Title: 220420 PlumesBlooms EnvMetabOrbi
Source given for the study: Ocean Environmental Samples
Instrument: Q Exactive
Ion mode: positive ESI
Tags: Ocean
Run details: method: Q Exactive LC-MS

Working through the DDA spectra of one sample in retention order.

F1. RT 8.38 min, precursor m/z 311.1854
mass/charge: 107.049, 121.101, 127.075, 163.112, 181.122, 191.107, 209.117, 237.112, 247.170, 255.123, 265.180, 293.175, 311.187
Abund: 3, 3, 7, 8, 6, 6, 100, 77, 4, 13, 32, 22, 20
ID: Ion formula C17H27O5+; adduct and structure open. (p = 0.94).
Peaks: 127.075: C7H11O2+; 163.112: C11H15O+; 181.122: C11H17O2+; 191.107: C12H15O2+; 209.117: C12H17O3+; 237.112: C13H17O4+ (loss of C4H10O); 255.123: C13H19O5+ (loss of C4H8); 265.180: C16H25O3+ (loss of CH2O2); 293.175: C17H25O4+ (loss of H2O); 311.187: precursor

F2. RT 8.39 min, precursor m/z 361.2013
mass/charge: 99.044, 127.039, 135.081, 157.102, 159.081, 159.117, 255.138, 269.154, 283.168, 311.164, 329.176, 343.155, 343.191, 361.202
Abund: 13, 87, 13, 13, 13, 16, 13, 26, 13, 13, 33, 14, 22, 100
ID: Ion formula C21H29O5+; adduct and structure open. (p = 1.00).
Peaks: 99.044: C5H7O2+; 127.039: C6H7O3+; 135.081: C9H11O+; 157.102: C12H13+; 159.081: C11H11O+; 159.117: C12H15+; 255.138: C17H19O2+; 269.154: C18H21O2+ (loss of C3H8O3); 311.164: C20H23O3+ (loss of CH6O2); 329.176: C20H25O4+ (loss of CH4O); 343.191: C21H27O4+ (loss of H2O); 361.202: precursor

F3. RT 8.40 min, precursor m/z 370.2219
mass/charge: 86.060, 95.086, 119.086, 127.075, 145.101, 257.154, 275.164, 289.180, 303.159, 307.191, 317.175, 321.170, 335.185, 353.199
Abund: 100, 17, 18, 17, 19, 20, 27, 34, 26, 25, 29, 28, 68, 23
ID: Ion formula C19H32NO6+; adduct and structure open. (p = 1.00).
Peaks: 95.086: C7H11+; 119.086: C9H11+; 127.075: C7H11O2+; 145.101: C11H13+; 257.154: C17H21O2+; 275.164: C17H23O3+ (loss of C2H9NO3); 289.180: C18H25O3+ (loss of CH7NO3); 303.159: C18H23O4+ (loss of CH9NO2); 307.191: C18H27O4+ (loss of CH5NO2); 317.175: C19H25O4+ (loss of 2 H2O + NH3); 321.170: C18H25O5+ (loss of CH7NO); 335.185: C19H27O5+ (loss of H2O + NH3)

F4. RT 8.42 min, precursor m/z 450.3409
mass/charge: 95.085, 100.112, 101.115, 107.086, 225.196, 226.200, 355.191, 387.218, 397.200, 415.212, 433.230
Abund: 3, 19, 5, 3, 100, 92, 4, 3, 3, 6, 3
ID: Not annotated.

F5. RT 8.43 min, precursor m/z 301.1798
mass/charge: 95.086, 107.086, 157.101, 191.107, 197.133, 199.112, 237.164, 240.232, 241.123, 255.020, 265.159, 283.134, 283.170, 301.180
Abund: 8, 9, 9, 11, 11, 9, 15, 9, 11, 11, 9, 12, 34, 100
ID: Ion formula C19H25O3+; adduct and structure open. (p = 1.00).
Peaks: 95.086: C7H11+; 107.086: C8H11+; 157.101: C12H13+; 191.107: C12H15O2+; 197.133: C15H17+; 199.112: C14H15O+; 237.164: C18H21+ (loss of CH2O2 + H2O); 241.123: C16H17O2+ (loss of C3H8O); 265.159: C19H21O+ (loss of 2 H2O); 283.170: C19H23O2+ (loss of H2O); 301.180: precursor

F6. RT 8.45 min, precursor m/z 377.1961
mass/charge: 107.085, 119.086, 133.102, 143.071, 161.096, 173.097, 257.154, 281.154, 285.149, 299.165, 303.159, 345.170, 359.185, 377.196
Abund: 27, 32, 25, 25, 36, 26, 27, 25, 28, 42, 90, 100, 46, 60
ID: Ion formula C21H29O6+; adduct and structure open. (p = 1.00).
Peaks: 107.085: C8H11+; 119.086: C9H11+; 133.102: C10H13+; 143.071: C7H11O3+; 161.096: C11H13O+; 173.097: C12H13O+; 257.154: C17H21O2+; 281.154: C19H21O2+ (loss of C2H8O4); 285.149: C18H21O3+ (loss of C3H8O3); 299.165: C19H23O3+ (loss of C2H6O3); 303.159: C18H23O4+ (loss of C3H6O2); 345.170: C20H25O5+ (loss of CH4O); 359.185: C21H27O5+ (loss of H2O); 377.196: precursor

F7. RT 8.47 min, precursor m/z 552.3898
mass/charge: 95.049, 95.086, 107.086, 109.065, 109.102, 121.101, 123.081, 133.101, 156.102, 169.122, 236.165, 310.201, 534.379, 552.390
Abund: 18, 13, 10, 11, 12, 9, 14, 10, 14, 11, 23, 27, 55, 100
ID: Ion formula C31H54NO7+; adduct and structure open. (p = 0.98).
Peaks: 95.049: C6H7O+; 95.086: C7H11+; 107.086: C8H11+; 109.065: C7H9O+; 109.102: C8H13+; 121.101: C9H13+; 123.081: C8H11O+; 133.101: C10H13+; 156.102: C8H14NO2+; 169.122: C10H17O2+; 236.165: C14H22NO2+; 310.201: C17H28NO4+; 534.379: C31H52NO6+ (loss of H2O); 552.390: precursor

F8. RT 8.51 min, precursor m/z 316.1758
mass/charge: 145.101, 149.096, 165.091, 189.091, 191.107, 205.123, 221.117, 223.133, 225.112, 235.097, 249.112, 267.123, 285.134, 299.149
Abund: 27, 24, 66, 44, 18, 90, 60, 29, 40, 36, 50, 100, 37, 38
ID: Ion C15H26NO6+, likely [M+NH4]+ of C15H22O6; structure open. (p = 0.99).
Peaks: 145.101: C11H13+; 149.096: C10H13O+; 165.091: C10H13O2+; 189.091: C12H13O2+; 191.107: C12H15O2+; 205.123: C13H17O2+; 221.117: C13H17O3+ (loss of C2H9NO3); 223.133: C13H19O3+ (loss of C2H7NO3); 225.112: C12H17O4+ (loss of C3H9NO2); 235.097: C13H15O4+ (loss of C2H11NO2); 249.112: C14H17O4+ (loss of CH9NO2); 267.123: C14H19O5+ (loss of CH7NO); 285.134: C14H21O6+ (loss of CH5N); 299.149: C15H23O6+ (loss of NH3)

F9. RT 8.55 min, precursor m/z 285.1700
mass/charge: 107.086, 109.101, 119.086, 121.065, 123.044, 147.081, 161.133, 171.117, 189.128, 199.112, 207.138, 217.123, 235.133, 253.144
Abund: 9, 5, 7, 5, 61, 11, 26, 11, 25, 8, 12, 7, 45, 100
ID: Ion C15H25O5+, likely [M+H]+ of C15H24O5; structure open. (p = 0.98).
Peaks: 107.086: C8H11+; 109.101: C8H13+; 119.086: C9H11+; 121.065: C8H9O+; 123.044: C7H7O2+; 147.081: C10H11O+; 161.133: C12H17+; 171.117: C13H15+; 189.128: C13H17O+ (loss of C2H8O4); 199.112: C14H15O+ (loss of CH10O4); 207.138: C13H19O2+ (loss of C2H6O3); 217.123: C14H17O2+ (loss of CH8O3); 235.133: C14H19O3+ (loss of CH6O2); 253.144: C14H21O4+ (loss of CH4O)

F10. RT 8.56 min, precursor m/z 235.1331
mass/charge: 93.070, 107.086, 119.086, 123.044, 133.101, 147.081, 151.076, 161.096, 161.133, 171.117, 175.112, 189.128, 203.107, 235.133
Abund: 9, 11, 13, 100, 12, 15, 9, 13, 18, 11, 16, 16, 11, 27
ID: Ion formula C14H19O3+; adduct and structure open. (p = 1.00).
Peaks: 93.070: C7H9+; 107.086: C8H11+; 119.086: C9H11+; 123.044: C7H7O2+; 133.101: C10H13+; 147.081: C10H11O+ (loss of C4H8O2); 151.076: C9H11O2+ (loss of C5H8O); 161.096: C11H13O+ (loss of C3H6O2); 161.133: C12H17+ (loss of C2H2O3); 171.117: C13H15+ (loss of CH2O2 + H2O); 175.112: C12H15O+ (loss of C2H4O2); 189.128: C13H17O+ (loss of CH2O2); 203.107: C13H15O2+ (loss of CH4O); 235.133: precursor

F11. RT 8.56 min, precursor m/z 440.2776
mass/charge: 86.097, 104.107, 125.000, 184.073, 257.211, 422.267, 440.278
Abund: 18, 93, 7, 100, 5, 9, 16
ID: [M+H]+ of LPC 12:0, C20H42NO7P (rule-based lipid annotation).
Peaks: 86.097: C5H12N+; 104.107: C5H14NO+; 125.000: C2H6O4P+; 184.073: C5H15NO4P+; 257.211: C15H29O3+; 422.267: C20H41NO6P+ (loss of H2O); 440.278: precursor

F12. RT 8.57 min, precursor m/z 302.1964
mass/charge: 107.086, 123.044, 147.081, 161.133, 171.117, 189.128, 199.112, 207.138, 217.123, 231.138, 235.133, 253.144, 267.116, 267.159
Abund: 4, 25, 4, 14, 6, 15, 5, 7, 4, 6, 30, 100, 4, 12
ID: Ion C15H28NO5+, likely [M+NH4]+ of C15H24O5; structure open. (p = 0.99).
Peaks: 123.044: C7H7O2+; 147.081: C10H11O+; 161.133: C12H17+; 171.117: C13H15+; 189.128: C13H17O+; 199.112: C14H15O+; 207.138: C13H19O2+ (loss of C2H9NO3); 231.138: C15H19O2+ (loss of H9NO3); 235.133: C14H19O3+ (loss of CH9NO2); 253.144: C14H21O4+ (loss of CH7NO); 267.159: C15H23O4+ (loss of H2O + NH3)

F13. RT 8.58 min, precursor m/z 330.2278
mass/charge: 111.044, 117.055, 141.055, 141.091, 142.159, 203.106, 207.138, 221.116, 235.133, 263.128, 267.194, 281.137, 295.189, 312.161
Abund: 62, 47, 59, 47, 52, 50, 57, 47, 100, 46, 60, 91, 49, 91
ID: Ion formula C17H32NO5+; adduct and structure open. (p = 0.93).
Peaks: 111.044: C6H7O2+; 117.055: C5H9O3+; 141.055: C7H9O3+; 141.091: C8H13O2+; 235.133: C14H19O3+ (loss of C3H13NO2)

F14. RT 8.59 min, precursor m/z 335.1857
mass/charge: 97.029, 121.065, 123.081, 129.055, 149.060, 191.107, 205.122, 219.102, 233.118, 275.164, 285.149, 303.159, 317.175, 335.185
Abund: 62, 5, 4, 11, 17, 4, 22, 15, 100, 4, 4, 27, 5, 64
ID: Ion formula C19H27O5+; adduct and structure open. (p = 1.00).
Peaks: 97.029: C5H5O2+; 121.065: C8H9O+; 123.081: C8H11O+; 129.055: C6H9O3+; 149.060: C9H9O2+; 205.122: C13H17O2+; 219.102: C13H15O3+; 233.118: C14H17O3+; 303.159: C18H23O4+ (loss of CH4O); 317.175: C19H25O4+ (loss of H2O); 335.185: precursor

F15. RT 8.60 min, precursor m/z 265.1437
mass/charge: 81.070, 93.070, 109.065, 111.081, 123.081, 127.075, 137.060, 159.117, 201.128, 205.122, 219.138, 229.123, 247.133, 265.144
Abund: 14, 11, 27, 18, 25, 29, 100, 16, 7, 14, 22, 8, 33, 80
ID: Ion formula C15H21O4+; adduct and structure open. (p = 1.00).
Peaks: 81.070: C6H9+; 93.070: C7H9+; 109.065: C7H9O+; 111.081: C7H11O+; 123.081: C8H11O+; 127.075: C7H11O2+; 137.060: C8H9O2+; 159.117: C12H15+; 201.128: C14H17O+ (loss of CH2O2 + H2O); 205.122: C13H17O2+ (loss of C2H4O2); 219.138: C14H19O2+ (loss of CH2O2); 229.123: C15H17O2+ (loss of 2 H2O); 247.133: C15H19O3+ (loss of H2O); 265.144: precursor

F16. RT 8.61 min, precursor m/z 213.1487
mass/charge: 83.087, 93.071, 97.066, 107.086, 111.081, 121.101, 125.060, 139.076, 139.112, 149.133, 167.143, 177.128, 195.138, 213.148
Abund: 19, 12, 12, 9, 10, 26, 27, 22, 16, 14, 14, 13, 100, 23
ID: Ion formula C12H21O3+; adduct and structure open. (p = 1.00).
Peaks: 107.086: C8H11+; 111.081: C7H11O+; 121.101: C9H13+ (loss of C3H8O3); 125.060: C7H9O2+ (loss of C5H12O); 139.076: C8H11O2+ (loss of C4H10O); 139.112: C9H15O+ (loss of C3H6O2); 149.133: C11H17+ (loss of CH2O2 + H2O); 167.143: C11H19O+ (loss of CH2O2); 177.128: C12H17O+ (loss of 2 H2O); 195.138: C12H19O2+ (loss of H2O); 213.148: precursor

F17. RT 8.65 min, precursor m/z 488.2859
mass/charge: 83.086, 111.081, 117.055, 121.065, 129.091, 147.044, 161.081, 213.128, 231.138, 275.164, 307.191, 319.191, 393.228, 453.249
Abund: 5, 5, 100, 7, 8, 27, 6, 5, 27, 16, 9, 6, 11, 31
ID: Ion C24H42NO9+, likely [M+NH4]+ of C24H38O9; structure open. (p = 0.90).
Peaks: 83.086: C6H11+; 111.081: C7H11O+; 117.055: C5H9O3+; 121.065: C8H9O+; 129.091: C7H13O2+; 147.044: C9H7O2+; 161.081: C7H13O4+; 213.128: C15H17O+; 231.138: C15H19O2+; 307.191: C18H27O4+; 393.228: C22H33O6+ (loss of C2H9NO3); 453.249: C24H37O8+ (loss of H2O + NH3)

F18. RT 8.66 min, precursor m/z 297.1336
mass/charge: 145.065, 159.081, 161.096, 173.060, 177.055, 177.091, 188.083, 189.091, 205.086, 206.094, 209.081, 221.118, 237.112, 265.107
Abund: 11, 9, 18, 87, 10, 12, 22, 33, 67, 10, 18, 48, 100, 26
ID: Ion C15H21O6+, likely [M+H]+ of C15H20O6; structure open. (p = 0.90).
Peaks: 145.065: C10H9O+; 159.081: C11H11O+; 161.096: C11H13O+; 177.055: C10H9O3+; 177.091: C11H13O2+; 188.083: C12H12O2+•; 189.091: C12H13O2+; 205.086: C12H13O3+ (loss of C3H8O3); 209.081: C11H13O4+ (loss of C4H8O2); 221.118: C13H17O3+ (loss of C2H4O3); 237.112: C13H17O4+ (loss of C2H4O2); 265.107: C14H17O5+ (loss of CH4O)

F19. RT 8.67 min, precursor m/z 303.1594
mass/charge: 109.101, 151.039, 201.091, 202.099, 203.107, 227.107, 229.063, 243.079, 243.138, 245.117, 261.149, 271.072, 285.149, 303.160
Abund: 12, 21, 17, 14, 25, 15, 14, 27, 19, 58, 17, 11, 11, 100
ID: Ion formula C18H23O4+; adduct and structure open. (p = 1.00).
Peaks: 109.101: C8H13+; 151.039: C8H7O3+; 201.091: C13H13O2+; 202.099: C13H14O2+•; 203.107: C13H15O2+; 227.107: C15H15O2+ (loss of C3H8O2); 243.138: C16H19O2+ (loss of C2H4O2); 245.117: C15H17O3+ (loss of C3H6O); 261.149: C16H21O3+ (loss of C2H2O); 285.149: C18H21O3+ (loss of H2O); 303.160: precursor

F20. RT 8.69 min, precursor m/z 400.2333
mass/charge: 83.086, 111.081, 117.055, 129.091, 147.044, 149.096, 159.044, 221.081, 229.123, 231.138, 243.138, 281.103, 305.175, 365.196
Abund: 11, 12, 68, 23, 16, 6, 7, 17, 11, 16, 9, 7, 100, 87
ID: Ion C20H34NO7+, likely [M+NH4]+ of C20H30O7; structure open. (p = 0.93).
Peaks: 83.086: C6H11+; 111.081: C7H11O+; 117.055: C5H9O3+; 129.091: C7H13O2+; 147.044: C9H7O2+; 149.096: C10H13O+; 159.044: C10H7O2+; 305.175: C18H25O4+ (loss of C2H9NO3); 365.196: C20H29O6+ (loss of H2O + NH3)

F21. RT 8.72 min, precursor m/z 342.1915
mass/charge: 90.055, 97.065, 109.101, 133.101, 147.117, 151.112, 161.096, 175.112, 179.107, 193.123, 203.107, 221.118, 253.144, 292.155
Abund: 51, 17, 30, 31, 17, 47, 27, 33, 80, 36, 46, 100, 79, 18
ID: Ion formula C17H28NO6+; adduct and structure open. (p = 0.97).
Peaks: 90.055: C3H8NO2+; 97.065: C6H9O+; 109.101: C8H13+; 133.101: C10H13+; 147.117: C11H15+; 151.112: C10H15O+; 161.096: C11H13O+; 175.112: C12H15O+; 179.107: C11H15O2+; 193.123: C12H17O2+; 221.118: C13H17O3+; 253.144: C14H21O4+ (loss of C3H7NO2); 292.155: C16H22NO4+ (loss of CH6O2)

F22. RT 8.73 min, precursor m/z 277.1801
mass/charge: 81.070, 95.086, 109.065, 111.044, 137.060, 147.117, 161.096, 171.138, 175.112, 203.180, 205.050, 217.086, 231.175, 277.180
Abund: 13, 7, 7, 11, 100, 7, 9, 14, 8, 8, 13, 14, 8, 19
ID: Ion formula C17H25O3+; adduct and structure open. (p = 1.00).
Peaks: 81.070: C6H9+; 95.086: C7H11+; 109.065: C7H9O+; 111.044: C6H7O2+; 137.060: C8H9O2+; 147.117: C11H15+; 161.096: C11H13O+; 171.138: C10H19O2+; 175.112: C12H15O+; 203.180: C15H23+ (loss of C2H2O3); 231.175: C16H23O+ (loss of CH2O2); 277.180: precursor

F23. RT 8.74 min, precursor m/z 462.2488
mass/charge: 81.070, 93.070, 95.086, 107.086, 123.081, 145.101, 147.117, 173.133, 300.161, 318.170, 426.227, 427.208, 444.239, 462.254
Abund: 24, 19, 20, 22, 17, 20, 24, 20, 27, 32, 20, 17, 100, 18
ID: Ion formula C25H36NO7+; adduct and structure open. (p = 0.99).
Peaks: 81.070: C6H9+; 93.070: C7H9+; 95.086: C7H11+; 107.086: C8H11+; 123.081: C8H11O+; 145.101: C11H13+; 147.117: C11H15+; 173.133: C13H17+; 300.161: C18H22NO3+; 318.170: C18H24NO4+; 426.227: C25H32NO5+ (loss of 2 H2O); 444.239: C25H34NO6+ (loss of H2O); 462.254: precursor

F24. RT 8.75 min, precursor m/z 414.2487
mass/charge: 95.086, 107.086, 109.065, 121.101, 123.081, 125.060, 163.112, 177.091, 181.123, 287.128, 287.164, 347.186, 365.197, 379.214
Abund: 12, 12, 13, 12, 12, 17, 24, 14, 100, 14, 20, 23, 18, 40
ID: Ion C21H36NO7+, likely [M+NH4]+ of C21H32O7; structure open. (p = 0.91).
Peaks: 95.086: C7H11+; 107.086: C8H11+; 109.065: C7H9O+; 121.101: C9H13+; 123.081: C8H11O+; 125.060: C7H9O2+; 163.112: C11H15O+; 177.091: C11H13O2+; 181.123: C11H17O2+; 287.164: C18H23O3+; 347.186: C20H27O5+ (loss of CH9NO2); 365.197: C20H29O6+ (loss of CH7NO)

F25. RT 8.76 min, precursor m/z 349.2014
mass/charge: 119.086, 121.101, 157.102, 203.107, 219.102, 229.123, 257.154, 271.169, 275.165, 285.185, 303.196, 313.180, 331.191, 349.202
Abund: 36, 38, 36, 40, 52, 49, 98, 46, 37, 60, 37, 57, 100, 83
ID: Ion formula C20H29O5+; adduct and structure open. (p = 1.00).
Peaks: 119.086: C9H11+; 121.101: C9H13+; 157.102: C12H13+; 203.107: C13H15O2+; 219.102: C13H15O3+; 229.123: C15H17O2+; 257.154: C17H21O2+ (loss of C3H8O3); 271.169: C18H23O2+ (loss of C2H6O3); 275.165: C17H23O3+ (loss of C3H6O2); 285.185: C19H25O2+ (loss of CH2O2 + H2O); 303.196: C19H27O3+ (loss of CH2O2); 313.180: C20H25O3+ (loss of 2 H2O); 331.191: C20H27O4+ (loss of H2O); 349.202: precursor

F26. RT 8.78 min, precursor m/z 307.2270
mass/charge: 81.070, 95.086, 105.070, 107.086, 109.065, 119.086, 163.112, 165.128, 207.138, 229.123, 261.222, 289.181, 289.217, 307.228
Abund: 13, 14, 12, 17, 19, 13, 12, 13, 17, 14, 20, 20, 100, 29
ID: Ion formula C19H31O3+; adduct and structure open. (p = 1.00).
Peaks: 81.070: C6H9+; 95.086: C7H11+; 105.070: C8H9+; 107.086: C8H11+; 109.065: C7H9O+; 119.086: C9H11+; 163.112: C11H15O+; 165.128: C11H17O+; 207.138: C13H19O2+; 261.222: C18H29O+ (loss of CH2O2); 289.217: C19H29O2+ (loss of H2O); 307.228: precursor

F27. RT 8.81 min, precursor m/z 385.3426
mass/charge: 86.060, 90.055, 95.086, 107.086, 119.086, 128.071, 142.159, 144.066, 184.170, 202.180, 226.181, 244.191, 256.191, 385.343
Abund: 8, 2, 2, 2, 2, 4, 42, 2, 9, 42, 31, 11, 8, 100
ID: Ion C22H45N2O3+, likely [M+H]+ of C22H44N2O3; structure open. (p = 0.93).
Peaks: 86.060: C4H8NO+; 90.055: C3H8NO2+; 107.086: C8H11+; 128.071: C6H10NO2+; 142.159: C9H20N+; 144.066: C6H10NO3+; 184.170: C11H22NO+; 202.180: C11H24NO2+; 226.181: C13H24NO2+; 244.191: C13H26NO3+; 256.191: C14H26NO3+; 385.343: precursor

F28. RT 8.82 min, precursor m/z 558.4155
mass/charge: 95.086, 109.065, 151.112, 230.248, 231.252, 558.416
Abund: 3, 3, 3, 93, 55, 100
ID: Ion formula C34H56NO5+; adduct and structure open. (p = 0.91).
Peaks: 230.248: C14H32NO+; 558.416: precursor

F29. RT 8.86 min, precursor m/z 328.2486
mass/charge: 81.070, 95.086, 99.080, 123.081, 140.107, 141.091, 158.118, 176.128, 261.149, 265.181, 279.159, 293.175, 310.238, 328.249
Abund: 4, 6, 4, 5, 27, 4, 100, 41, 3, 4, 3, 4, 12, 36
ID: [M+H]+ of C18H33NO4; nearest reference CC(C)CC1NC(=O)CCCCCCCC(C)OC(=O)CC1O, or a close isomer.
Peaks: 123.081: C8H11O+; 140.107: C8H14NO+; 158.118: C8H16NO2+; 176.128: C8H18NO3+; 310.238: C18H32NO3+ (loss of H2O); 328.249: precursor

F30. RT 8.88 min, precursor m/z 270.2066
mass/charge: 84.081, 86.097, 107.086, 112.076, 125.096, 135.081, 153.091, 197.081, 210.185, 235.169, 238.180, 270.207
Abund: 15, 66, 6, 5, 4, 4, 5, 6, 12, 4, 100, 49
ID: Ion formula C15H28NO3+; adduct and structure open. (p = 1.00).
Peaks: 84.081: C5H10N+; 86.097: C5H12N+; 107.086: C8H11+; 112.076: C6H10NO+; 125.096: C8H13O+; 153.091: C9H13O2+; 210.185: C13H24NO+ (loss of C2H4O2); 238.180: C14H24NO2+ (loss of CH4O); 270.207: precursor

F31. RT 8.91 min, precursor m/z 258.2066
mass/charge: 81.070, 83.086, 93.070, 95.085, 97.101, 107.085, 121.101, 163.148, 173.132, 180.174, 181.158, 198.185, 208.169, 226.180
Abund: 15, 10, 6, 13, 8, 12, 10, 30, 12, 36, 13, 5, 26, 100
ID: Ion formula C14H28NO3+; adduct and structure open. (p = 1.00).
Peaks: 81.070: C6H9+; 83.086: C6H11+; 93.070: C7H9+; 95.085: C7H11+; 97.101: C7H13+; 107.085: C8H11+; 121.101: C9H13+; 163.148: C12H19+ (loss of C2H9NO3); 173.132: C13H17+ (loss of CH11NO3); 180.174: C12H22N+ (loss of C2H6O3); 181.158: C12H21O+ (loss of C2H7NO2); 198.185: C12H24NO+ (loss of C2H4O2); 208.169: C13H22NO+ (loss of CH6O2); 226.180: C13H24NO2+ (loss of CH4O)

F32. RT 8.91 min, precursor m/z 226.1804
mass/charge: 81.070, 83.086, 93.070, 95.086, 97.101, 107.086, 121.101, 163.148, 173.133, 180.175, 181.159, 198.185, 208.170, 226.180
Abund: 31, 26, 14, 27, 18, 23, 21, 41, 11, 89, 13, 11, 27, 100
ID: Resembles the [M+H-H2O]+ spectrum of Brassylic acid (O=C(O)CCCCCCCCCCCC(=O)O, m/z 227.1642); the precursor differs by +HN -O. Ion formula C13H24NO2+. Probably O replaced by NH (such as acid to amide); the site is not known. The scaffold is a hypothesis. Possibly an in-source product of F31.
Peaks: 81.070: C6H9+; 83.086: C6H11+; 93.070: C7H9+; 95.086: C7H11+; 97.101: C7H13+; 107.086: C8H11+; 121.101: C9H13+; 163.148: C12H19+ (loss of CH5NO2); 173.133: C13H17+ (loss of 2 H2O + NH3); 180.175: C12H22N+ (loss of CH2O2); 181.159: C12H21O+ (loss of CH3NO); 208.170: C13H22NO+ (loss of H2O); 226.180: precursor

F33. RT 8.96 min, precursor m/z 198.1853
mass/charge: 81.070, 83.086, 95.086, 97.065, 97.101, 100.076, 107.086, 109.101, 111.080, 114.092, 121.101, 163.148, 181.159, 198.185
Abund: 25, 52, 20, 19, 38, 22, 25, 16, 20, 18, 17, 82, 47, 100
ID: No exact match. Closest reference: 3-hydroxylauric acid, CCCCCCCCCC(O)CC(=O)O ([M+H-H2O]+ 199.1693), shifted by -0.9840 (+HN -O). Ion formula C12H24NO+. Suggests O replaced by NH (such as acid to amide).
Peaks: 81.070: C6H9+; 83.086: C6H11+; 95.086: C7H11+; 97.065: C6H9O+; 97.101: C7H13+; 100.076: C5H10NO+ (loss of C7H14); 107.086: C8H11+ (loss of C4H13NO); 109.101: C8H13+ (loss of C4H11NO); 111.080: C7H11O+ (loss of C5H13N); 114.092: C6H12NO+ (loss of C6H12); 121.101: C9H13+ (loss of C3H11NO); 163.148: C12H19+ (loss of H2O + NH3); 181.159: C12H21O+ (loss of NH3); 198.185: precursor
